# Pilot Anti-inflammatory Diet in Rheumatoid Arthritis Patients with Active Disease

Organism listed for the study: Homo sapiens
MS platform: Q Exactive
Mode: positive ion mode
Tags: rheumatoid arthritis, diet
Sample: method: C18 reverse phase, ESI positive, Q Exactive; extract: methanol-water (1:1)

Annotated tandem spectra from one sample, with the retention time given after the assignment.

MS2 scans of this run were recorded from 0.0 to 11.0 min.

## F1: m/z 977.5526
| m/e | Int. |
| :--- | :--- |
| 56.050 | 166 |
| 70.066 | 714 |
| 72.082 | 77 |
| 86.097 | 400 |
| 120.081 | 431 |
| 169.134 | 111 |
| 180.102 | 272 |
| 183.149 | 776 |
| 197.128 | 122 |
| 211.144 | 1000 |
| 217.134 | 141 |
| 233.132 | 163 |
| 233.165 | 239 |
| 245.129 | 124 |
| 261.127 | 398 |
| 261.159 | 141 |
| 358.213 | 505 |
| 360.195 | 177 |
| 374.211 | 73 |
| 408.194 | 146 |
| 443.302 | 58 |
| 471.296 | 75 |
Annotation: Ion C51H77N8O9S+, likely [M+H]+ of C51H76N8O9S; structure open. (p = 0.92). Eluted at 5.1 min.
Peak formulas, by exact mass: 56.050 = C3H6N+; 70.066 = C4H8N+; 72.082 = C4H10N+; 86.097 = C5H12N+; 120.081 = C8H10N+; 169.134 = C9H17N2O+; 183.149 = C10H19N2O+; 197.128 = C10H17N2O2+; 211.144 = C11H19N2O2+; 217.134 = C13H17N2O+; 233.132 = C10H21N2O2S+; 233.165 = C14H21N2O+; 245.129 = C14H17N2O2+
Ranked candidates for C51H76N8O9S [M+H]+: Cyclolinopeptide E, CCC(C)C1NC(=O)C(Cc2ccccc2)NC(=O)C(C(C)CC)NC(=O)C2CCCN2C(=O)C(Cc2ccccc2)NC(=O)C(C(C)C)NC(=O)C(C(C)CC)NC(=O)C(CC[S+](C)[O-])NC1=O (19%); CCC(C)C1N=C(O)C(Cc2ccccc2)N=C(O)C(CC(C)C)N=C(O)C2CCCN2C(=O)C(Cc2ccccc2)N=C(O)C(C(C)C)N=C(O)C(CC(C)C)N=C(O)C(CC[S+](C)[O-])N=C1O (19%); none of these (62%)

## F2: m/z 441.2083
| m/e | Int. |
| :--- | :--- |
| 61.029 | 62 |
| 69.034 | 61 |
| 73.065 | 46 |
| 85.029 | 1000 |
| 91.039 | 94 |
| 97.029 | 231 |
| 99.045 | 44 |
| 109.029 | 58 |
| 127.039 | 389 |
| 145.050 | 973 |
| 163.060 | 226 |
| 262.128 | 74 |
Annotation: Ion C17H33N2O11+, likely [M+NH4]+ of C17H29NO11; structure open. Likely class: Organooxygen compounds. (p = 0.99). Eluted at 0.6 min.
Peak formulas, by exact mass: 61.029 = C2H5O2+; 69.034 = C4H5O+; 73.065 = C4H9O+; 85.029 = C4H5O2+; 91.039 = C3H7O3+; 97.029 = C5H5O2+; 99.045 = C5H7O2+; 109.029 = C6H5O2+; 127.039 = C6H7O3+; 145.050 = C6H9O4+; 163.060 = C6H11O5+; 262.128 = C11H20NO6+
Ranked candidates for C17H29NO11 [M+NH4]+: Neolinustatin, CCC(C)(C#N)OC1OC(COC2OC(CO)C(O)C(O)C2O)C(O)C(O)C1O (15%); none of these (85%)

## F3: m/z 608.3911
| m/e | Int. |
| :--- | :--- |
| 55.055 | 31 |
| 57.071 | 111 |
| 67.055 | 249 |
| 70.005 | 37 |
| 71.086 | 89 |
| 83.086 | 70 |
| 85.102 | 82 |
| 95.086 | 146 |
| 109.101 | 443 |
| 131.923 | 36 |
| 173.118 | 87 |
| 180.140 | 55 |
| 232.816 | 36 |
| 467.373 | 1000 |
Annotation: The ion is C30H59NO9P+. (p = 0.99). Eluted at 5.9 min.
Peak formulas, by exact mass: 57.071 = C4H9+; 67.055 = C5H7+; 71.086 = C5H11+; 83.086 = C6H11+; 85.102 = C6H13+; 95.086 = C7H11+; 109.101 = C8H13+; 173.118 = C9H17O3+; 467.373 = C28H51O5+

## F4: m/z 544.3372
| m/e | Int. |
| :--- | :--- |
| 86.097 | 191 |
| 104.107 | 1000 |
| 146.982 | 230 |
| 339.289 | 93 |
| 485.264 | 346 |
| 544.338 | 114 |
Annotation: LPC 18:1, C26H52NO7P, [M+Na]+ (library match). Double-bond position and branching are not determined. Eluted at 5.3 min.
Peak formulas, by exact mass: 86.097 = C5H12N+; 104.107 = C5H14NO+; 146.982 = C2H5NaO4P+; 485.264 = C23H43NaO7P+ (loss of C3H9N); 544.338 = C26H52NNaO7P+ precursor

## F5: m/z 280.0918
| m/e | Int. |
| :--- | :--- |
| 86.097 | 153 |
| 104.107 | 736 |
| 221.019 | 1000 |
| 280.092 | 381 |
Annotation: C8H20NO6P, seen as [M+Na]+; assigned to Glycero-3-phosphocholine, C[N+](C)(C)CCOP(=O)([O-])OCC(O)CO. Likely class: Glycerophospholipids. (p = 0.98). Eluted at 0.4 min.
Peak formulas, by exact mass: 86.097 = C5H12N+; 104.107 = C5H14NO+ choline; 221.019 = C5H11NaO6P+ (*CCOP(=O)([O-])OCC(O)CO); 280.092 = C8H20NNaO6P+ precursor
Ranked candidates for C8H20NO6P [M+Na]+: Glycero-3-phosphocholine, C[N+](C)(C)CCOP(=O)([O-])OCC(O)CO (98%); none of these (2%)

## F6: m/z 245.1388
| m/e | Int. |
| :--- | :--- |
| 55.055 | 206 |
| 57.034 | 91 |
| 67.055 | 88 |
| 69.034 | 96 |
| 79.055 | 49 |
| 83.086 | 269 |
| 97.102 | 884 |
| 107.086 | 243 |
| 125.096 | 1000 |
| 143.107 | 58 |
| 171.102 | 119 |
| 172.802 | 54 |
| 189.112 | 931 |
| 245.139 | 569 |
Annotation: Level 3: related to the [M+H]+ ion of Diethyl 2-methyl-3-oxosuccinate, CCOC(=O)C(=O)C(C)C(=O)OCC, with +C3H6 (+42.0470 Da). That gives C12H20O5 ([M+H]+). The link is tentative. Eluted at 2.8 min.
Peak formulas, by exact mass: 55.055 = C4H7+; 57.034 = C3H5O+; 67.055 = C5H7+; 69.034 = C4H5O+; 79.055 = C6H7+; 83.086 = C6H11+; 97.102 = C7H13+; 107.086 = C8H11+; 125.096 = C8H13O+; 171.102 = C9H15O3+ (loss of C3H6O2); 189.112 = C9H17O4+ (loss of C3H4O); 245.139 = C12H21O5+ precursor

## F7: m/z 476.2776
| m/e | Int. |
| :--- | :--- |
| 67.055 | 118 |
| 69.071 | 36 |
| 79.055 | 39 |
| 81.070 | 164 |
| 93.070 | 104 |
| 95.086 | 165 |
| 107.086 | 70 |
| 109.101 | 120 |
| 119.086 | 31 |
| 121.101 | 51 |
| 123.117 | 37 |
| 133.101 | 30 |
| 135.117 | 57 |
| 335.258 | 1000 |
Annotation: LPE 18:3, C23H42NO7P, [M+H]+; lysophosphatidylethanolamine by its class-specific fragments. The chain is known only by its carbons and double bonds. Eluted at 4.7 min.
Peak formulas, by exact mass: 67.055 = C5H7+; 81.070 = C6H9+; 93.070 = C7H9+; 95.086 = C7H11+; 107.086 = C8H11+; 109.101 = C8H13+; 121.101 = C9H13+; 135.117 = C10H15+; 335.258 = C21H35O3+

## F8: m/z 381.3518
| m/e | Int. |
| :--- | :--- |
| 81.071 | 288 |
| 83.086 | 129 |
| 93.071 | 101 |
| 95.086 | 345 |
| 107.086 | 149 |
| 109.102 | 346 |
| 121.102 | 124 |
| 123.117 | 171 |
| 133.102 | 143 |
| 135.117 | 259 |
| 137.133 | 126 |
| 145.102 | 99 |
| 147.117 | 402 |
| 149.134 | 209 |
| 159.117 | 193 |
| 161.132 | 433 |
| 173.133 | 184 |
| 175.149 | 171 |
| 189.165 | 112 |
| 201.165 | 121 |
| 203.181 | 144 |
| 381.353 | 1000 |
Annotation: The ion is C28H45+. Likely class: Steroids and steroid derivatives. (p = 0.98). Eluted at 6.6 min.
Peak formulas, by exact mass: 81.071 = C6H9+; 83.086 = C6H11+; 93.071 = C7H9+; 95.086 = C7H11+; 107.086 = C8H11+; 109.102 = C8H13+; 121.102 = C9H13+; 123.117 = C9H15+; 133.102 = C10H13+; 135.117 = C10H15+; 137.133 = C10H17+; 145.102 = C11H13+; 147.117 = C11H15+; 149.134 = C11H17+; 159.117 = C12H15+; 161.132 = C12H17+; 173.133 = C13H17+; 175.149 = C13H19+; 189.165 = C14H21+; 201.165 = C15H21+; 381.353 = C28H45+ precursor

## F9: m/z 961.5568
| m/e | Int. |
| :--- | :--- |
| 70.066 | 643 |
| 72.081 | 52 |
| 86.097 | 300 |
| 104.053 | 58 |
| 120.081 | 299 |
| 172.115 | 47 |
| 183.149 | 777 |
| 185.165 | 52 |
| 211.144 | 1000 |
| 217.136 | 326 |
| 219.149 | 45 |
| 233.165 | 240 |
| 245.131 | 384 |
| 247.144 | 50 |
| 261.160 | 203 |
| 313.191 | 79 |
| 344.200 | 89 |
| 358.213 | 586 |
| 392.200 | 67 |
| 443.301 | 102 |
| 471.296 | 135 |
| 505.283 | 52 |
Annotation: Ion C51H77N8O8S+, likely [M+H]+ of C51H76N8O8S; structure open. (p = 0.92). Eluted at 5.8 min.
Peak formulas, by exact mass: 70.066 = C4H8N+; 72.081 = C4H10N+; 86.097 = C5H12N+; 104.053 = C4H10NS+; 120.081 = C8H10N+; 172.115 = C9H18NS+; 183.149 = C10H19N2O+; 185.165 = C10H21N2O+; 211.144 = C11H19N2O2+; 219.149 = C13H19N2O+; 233.165 = C14H21N2O+; 247.144 = C14H19N2O2+; 261.160 = C15H21N2O2+

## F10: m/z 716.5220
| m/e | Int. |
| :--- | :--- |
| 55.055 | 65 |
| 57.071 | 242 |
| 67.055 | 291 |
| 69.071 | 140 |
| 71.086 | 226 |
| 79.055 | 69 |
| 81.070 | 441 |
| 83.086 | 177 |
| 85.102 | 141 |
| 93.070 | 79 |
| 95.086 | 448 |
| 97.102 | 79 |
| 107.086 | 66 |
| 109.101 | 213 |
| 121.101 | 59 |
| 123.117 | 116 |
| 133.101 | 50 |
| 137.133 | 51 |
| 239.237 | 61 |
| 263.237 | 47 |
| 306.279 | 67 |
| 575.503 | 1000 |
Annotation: PE 34:2, C39H74NO8P, [M+H]+; phosphatidylethanolamine by its class-specific fragments. Eluted at 6.9 min.
Peak formulas, by exact mass: 55.055 = C4H7+; 57.071 = C4H9+; 67.055 = C5H7+; 69.071 = C5H9+; 71.086 = C5H11+; 79.055 = C6H7+; 81.070 = C6H9+; 83.086 = C6H11+; 85.102 = C6H13+; 93.070 = C7H9+; 95.086 = C7H11+; 97.102 = C7H13+; 107.086 = C8H11+; 109.101 = C8H13+; 121.101 = C9H13+; 123.117 = C9H15+; 133.101 = C10H13+; 137.133 = C10H17+; 239.237 = C16H31O+; 263.237 = C18H31O+; 306.279 = C20H36NO+; 575.503 = C37H67O4+

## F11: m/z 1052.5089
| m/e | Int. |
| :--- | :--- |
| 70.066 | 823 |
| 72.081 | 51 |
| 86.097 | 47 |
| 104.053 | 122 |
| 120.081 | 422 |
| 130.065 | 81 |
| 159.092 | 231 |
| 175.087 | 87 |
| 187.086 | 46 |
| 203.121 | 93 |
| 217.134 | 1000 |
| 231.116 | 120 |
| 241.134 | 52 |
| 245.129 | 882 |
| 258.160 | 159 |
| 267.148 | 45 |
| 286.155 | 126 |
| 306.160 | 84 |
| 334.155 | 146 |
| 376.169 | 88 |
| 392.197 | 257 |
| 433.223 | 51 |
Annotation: The ion is C55H74N9O8S2+. Likely class: Carboxylic acids and derivatives. (p = 0.92). Eluted at 5.6 min.
Peak formulas, by exact mass: 70.066 = C4H8N+; 72.081 = C4H10N+; 86.097 = C5H12N+; 104.053 = C4H10NS+; 120.081 = C8H10N+; 130.065 = C9H8N+; 159.092 = C10H11N2+; 175.087 = C10H11N2O+; 187.086 = C11H11N2O+; 203.121 = C9H19N2OS+; 217.134 = C13H17N2O+; 258.160 = C15H20N3O+
